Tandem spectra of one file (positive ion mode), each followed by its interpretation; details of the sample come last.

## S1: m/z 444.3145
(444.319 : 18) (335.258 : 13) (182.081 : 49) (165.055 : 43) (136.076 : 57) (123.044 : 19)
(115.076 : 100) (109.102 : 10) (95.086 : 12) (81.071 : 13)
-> No annotation. Eluted at 9.8 min.

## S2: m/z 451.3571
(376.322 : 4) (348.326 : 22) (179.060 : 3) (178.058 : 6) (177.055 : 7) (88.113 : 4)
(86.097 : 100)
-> No confident match or formula. Eluted at 10.0 min.

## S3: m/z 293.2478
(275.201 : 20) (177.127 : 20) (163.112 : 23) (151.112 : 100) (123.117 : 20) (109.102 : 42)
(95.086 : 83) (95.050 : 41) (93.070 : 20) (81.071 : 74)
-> Ion formula C19H33O2+; adduct and structure open. Eluted at 10.0 min.

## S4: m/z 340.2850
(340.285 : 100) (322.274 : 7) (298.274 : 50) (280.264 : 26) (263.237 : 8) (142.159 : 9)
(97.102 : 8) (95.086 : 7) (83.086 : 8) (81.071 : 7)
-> Ion formula C20H38NO3+; adduct and structure open. Eluted at 10.0 min.

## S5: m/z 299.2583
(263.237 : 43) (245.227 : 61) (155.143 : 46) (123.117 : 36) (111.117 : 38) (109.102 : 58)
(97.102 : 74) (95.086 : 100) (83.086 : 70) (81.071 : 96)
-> Ion formula C18H35O3+; adduct and structure open. Eluted at 9.9 min.

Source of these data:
Source: Mus musculus
Acquired on: Q Exactive
Preparation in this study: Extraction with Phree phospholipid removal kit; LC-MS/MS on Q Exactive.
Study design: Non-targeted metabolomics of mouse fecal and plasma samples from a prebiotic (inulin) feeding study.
Extract: Phree phospholipid removal kit
Treatment: inulin prebiotic
Dataset: Plasma and Fecal Samples
Repository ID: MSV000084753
